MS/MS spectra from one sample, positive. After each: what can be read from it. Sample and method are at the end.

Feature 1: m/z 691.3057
strong (>30%): 357.147 [C16H22FN2O6+]
medium (5-30%): 691.301 [precursor] 303.351 303.311 74.097 [C4H12N+]
weak (<5%): 582.425 111.099
-> Precursor ion composition C23H49F2N4O17+; no structure assigned. RT 711 s.

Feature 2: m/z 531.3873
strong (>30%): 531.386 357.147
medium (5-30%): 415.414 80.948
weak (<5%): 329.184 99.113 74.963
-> Unassigned. RT 733 s.

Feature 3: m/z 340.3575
strong (>30%): 340.357 [precursor]
medium (5-30%): 303.333 102.092 [C5H12NO+] 88.076 [C4H10NO+] 57.071 [C4H9+]
weak (<5%): 94.875 74.097 [C4H12N+] 74.060 [C3H8NO+]
-> C22H46NO+; most likely C22H45NO as [M+H]+. No structure assigned. RT 752 s.
Possible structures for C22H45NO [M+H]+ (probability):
Docosanamide, CCCCCCCCCCCCCCCCCCCCCC(N)=O, p=0.10
4-octadecylmorpholine, CCCCCCCCCCCCCCCCCCN1CCOCC1, p=0.07
none of these, p=0.83

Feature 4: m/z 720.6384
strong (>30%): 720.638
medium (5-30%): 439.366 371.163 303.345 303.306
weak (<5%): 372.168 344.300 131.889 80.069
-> Unknown. RT 753 s.

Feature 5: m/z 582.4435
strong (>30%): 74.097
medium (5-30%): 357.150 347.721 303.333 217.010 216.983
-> No confident match or formula. RT 759 s.

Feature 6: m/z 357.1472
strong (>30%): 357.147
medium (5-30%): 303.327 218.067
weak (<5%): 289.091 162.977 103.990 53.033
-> Unassigned. RT 778 s.

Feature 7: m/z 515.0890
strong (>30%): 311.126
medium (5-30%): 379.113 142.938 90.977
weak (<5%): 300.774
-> Unassigned. RT 807 s.

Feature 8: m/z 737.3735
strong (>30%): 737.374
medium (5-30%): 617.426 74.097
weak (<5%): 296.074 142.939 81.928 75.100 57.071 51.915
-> Not annotated. RT 821 s.

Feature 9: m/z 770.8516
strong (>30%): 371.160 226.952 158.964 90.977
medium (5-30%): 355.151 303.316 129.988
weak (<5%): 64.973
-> No confident match or formula. RT 833 s.

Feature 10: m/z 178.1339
strong (>30%): 178.134 [precursor]
medium (5-30%): 137.107 [C8H13N2+ (loss of C2H3N)] 136.088 [C7H10N3+ (loss of C3H6)] 109.076 [C6H9N2+ (loss of C4H7N)] 96.081 [C6H10N+ (loss of C4H6N2)] 88.022 69.071 [C5H9+]
weak (<5%): 161.083 137.083 137.071 136.097 109.068 55.055 [C4H7+]
-> Composition C10H16N3+; not identified further. RT 913 s.

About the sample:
Source given for the study: environmental samples
Instrument: Q Exactive HF
Preparation in this study: Seawater DOM solid-phase extracted on PPL cartridges; LC-MS/MS in positive mode on a Q Exactive HF.
Extract: PPL solid-phase extraction
Material: seawater dissolved organic matter
Method: LC-MS/MS positive mode, Q Exactive HF
Setting: ocean cast 43
Project: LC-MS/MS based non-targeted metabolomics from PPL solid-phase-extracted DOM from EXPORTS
